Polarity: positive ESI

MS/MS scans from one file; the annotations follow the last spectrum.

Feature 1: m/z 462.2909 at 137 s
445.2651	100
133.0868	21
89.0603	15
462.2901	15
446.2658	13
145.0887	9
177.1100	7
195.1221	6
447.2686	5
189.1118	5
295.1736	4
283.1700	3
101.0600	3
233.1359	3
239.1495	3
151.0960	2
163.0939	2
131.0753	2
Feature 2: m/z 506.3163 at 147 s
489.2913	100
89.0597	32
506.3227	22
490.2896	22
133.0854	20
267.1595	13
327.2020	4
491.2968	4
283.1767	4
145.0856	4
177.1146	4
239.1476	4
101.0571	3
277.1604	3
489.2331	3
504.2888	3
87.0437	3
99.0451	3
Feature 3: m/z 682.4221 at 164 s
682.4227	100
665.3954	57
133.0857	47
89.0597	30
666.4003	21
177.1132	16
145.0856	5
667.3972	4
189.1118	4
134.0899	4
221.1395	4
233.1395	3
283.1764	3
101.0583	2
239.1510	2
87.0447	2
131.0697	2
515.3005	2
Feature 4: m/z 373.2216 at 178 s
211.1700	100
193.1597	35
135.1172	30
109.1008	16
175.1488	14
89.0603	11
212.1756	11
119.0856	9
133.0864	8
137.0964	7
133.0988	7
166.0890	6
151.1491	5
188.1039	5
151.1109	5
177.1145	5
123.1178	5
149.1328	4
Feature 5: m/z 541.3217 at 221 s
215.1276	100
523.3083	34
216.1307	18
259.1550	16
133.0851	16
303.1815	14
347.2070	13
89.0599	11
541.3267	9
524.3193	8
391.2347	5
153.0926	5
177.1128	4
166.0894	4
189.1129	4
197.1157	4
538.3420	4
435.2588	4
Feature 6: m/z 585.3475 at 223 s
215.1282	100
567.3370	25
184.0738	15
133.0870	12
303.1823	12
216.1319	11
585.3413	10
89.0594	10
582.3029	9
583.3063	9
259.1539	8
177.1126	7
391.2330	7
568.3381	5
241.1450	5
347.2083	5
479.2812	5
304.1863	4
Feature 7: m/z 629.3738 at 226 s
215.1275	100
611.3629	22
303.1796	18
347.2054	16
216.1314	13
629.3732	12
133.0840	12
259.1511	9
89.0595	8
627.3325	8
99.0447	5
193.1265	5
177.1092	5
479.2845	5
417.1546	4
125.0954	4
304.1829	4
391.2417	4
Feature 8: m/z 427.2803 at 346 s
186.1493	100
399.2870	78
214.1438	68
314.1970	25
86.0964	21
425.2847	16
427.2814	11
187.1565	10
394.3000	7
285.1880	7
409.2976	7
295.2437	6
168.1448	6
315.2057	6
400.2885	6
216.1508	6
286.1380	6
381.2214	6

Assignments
1 (462.2909): Likely formula C19H40O11 ([M+NH4]+, ion C19H44NO11+). Likely class: Glycerolipids. Estimated probability 0.95.
Structure candidates for C19H40O11 [M+NH4]+, most likely first: OCCOCCOCCOCCOCCOCC(O)COCCOCCOCCO (in silico) (0.06); OCCOCCOCCOCCOCC(O)COCCOCCOCCOCCO (in silico) (0.04); not listed (0.90)
Peak formulas, by exact mass: 462.2901 = C19H44NO11+ (precursor); 445.2651 = C19H41O11+ loss of NH3; 195.1221 = C8H19O5+; 189.1118 = C9H17O4+; 89.0603 = C4H9O2+
2 (506.3163): Likely formula C21H44O12 ([M+NH4]+, ion C21H48NO12+). Likely class: Glycerolipids. Estimated probability 0.92.
Structure candidates for C21H44O12 [M+NH4]+, most likely first: OCCOCCOCCOCCOCCOCC(O)COCCOCCOCCOCCO (in silico) (0.08); OCCOCCOCCOCCOCCOCCOCC(O)COCCOCCOCCO (in silico) (0.05); not listed (0.87)
Peak formulas, by exact mass: 506.3227 = C21H48NO12+ (precursor); 489.2913 = C21H45O12+ loss of NH3; 327.2020 = C14H31O8+ loss of C7H17NO4; 283.1767 = C12H27O7+; 267.1595 = C15H23O4+; 89.0597 = C4H9O2+
3 (682.4221): Likely formula C29H60O16 ([M+NH4]+, ion C29H64NO16+). Estimated probability 0.76.
Structure candidates for C29H60O16 [M+NH4]+, most likely first: OCCOCCOCCOCCOCCOCCOCCOCC(O)COCCOCCOCCOCCOCCOCCO (in silico) (0.11); not listed (0.89)
Peak formulas, by exact mass: 682.4227 = C29H64NO16+ (precursor); 665.3954 = C29H61O16+ loss of NH3; 283.1764 = C12H27O7+; 233.1395 = C11H21O5+; 221.1395 = C10H21O5+; 189.1118 = C9H17O4+; 145.0856 = C7H13O3+; 89.0597 = C4H9O2+
4 (373.2216): Level 3: C19H32O7 | [M+H]+ | CC1=C(CCC(C)OC2OC(CO)C(O)C(O)C2O)C(C)(C)CC(=O)C1 or isomer The isomer 3,5,5-Trimethyl-4-[3-(beta-D-glucopyranosyloxy)butyl]-2-cyclohexene-1-one (CC1=CC(=O)CC(C)(C)C1CCC(C)OC1OC(CO)C(O)C(O)C1O) fits about as well.
Peak formulas, by exact mass: 211.1700 = C13H23O2+ loss of C6H10O5; 193.1597 = C13H21O+ loss of C6H12O6; 175.1488 = C13H19+ loss of C6H14O7; 151.1491 = C11H19+; 149.1328 = C11H17+; 137.0964 = C9H13O+; 135.1172 = C10H15+; 123.1178 = C9H15+; 119.0856 = C9H11+; 109.1008 = C8H13+
5 (541.3217): Likely formula C25H48O12 ([M+H]+, ion C25H49O12+).
Structure candidates for C25H48O12 [M+H]+, most likely first: O=C(O)CCCCCCCC(=O)OCCOCCOCCOCCOCCOCCOCCOCCO (in silico) (0.19); not listed (0.81)
Peak formulas, by exact mass: 541.3267 = C25H49O12+ (precursor); 391.2347 = C19H35O8+ loss of C6H14O4; 347.2070 = C17H31O7+ loss of C8H18O5; 303.1815 = C15H27O6+; 259.1550 = C13H23O5+; 215.1276 = C11H19O4+; 189.1129 = C9H17O4+; 89.0599 = C4H9O2+
6 (585.3475): Likely formula C27H52O13 ([M+H]+, ion C27H53O13+). Estimated probability 0.92.
Structure candidates for C27H52O13 [M+H]+, most likely first: O=C(O)CCCCCCCC(=O)OCCOCCOCCOCCOCCOCCOCCOCCOCCO (in silico) (0.17); O=C(CCCCCCCC(=O)OCCOCCOCCOCCOCCO)OCCOCCOCCOCCO (in silico) (0.04); not listed (0.79)
Peak formulas, by exact mass: 567.3370 = C27H51O12+ loss of H2O; 391.2330 = C19H35O8+ loss of C8H18O5; 347.2083 = C17H31O7+; 259.1539 = C13H23O5+; 215.1282 = C11H19O4+; 184.0738 = C9H12O4+•; 89.0594 = C4H9O2+
7 (629.3738): Likely formula C29H56O14 ([M+H]+, ion C29H57O14+). Estimated probability 0.94.
Structure candidates for C29H56O14 [M+H]+, most likely first: O=C(O)CCCCCCCC(=O)OCCOCCOCCOCCOCCOCCOCCOCCOCCOCCO (in silico) (0.20); not listed (0.80)
Peak formulas, by exact mass: 629.3732 = C29H57O14+ (precursor); 611.3629 = C29H55O13+ loss of H2O; 479.2845 = C23H43O10+ loss of C6H14O4; 347.2054 = C17H31O7+; 303.1796 = C15H27O6+; 215.1275 = C11H19O4+; 125.0954 = C8H13O+; 99.0447 = C5H7O2+; 89.0595 = C4H9O2+
8 (427.2803): The ion is C22H39N2O6+. Likely class: Peptidomimetics. Estimated probability 0.94.
Peak formulas, by exact mass: 427.2814 = C22H39N2O6+ (precursor); 399.2870 = C21H39N2O5+ loss of CO; 315.2057 = C19H27N2O2+ loss of C3H12O4; 314.1970 = C16H28NO5+ loss of C6H11NO; 214.1438 = C11H20NO3+; 186.1493 = C10H20NO2+; 86.0964 = C5H12N+
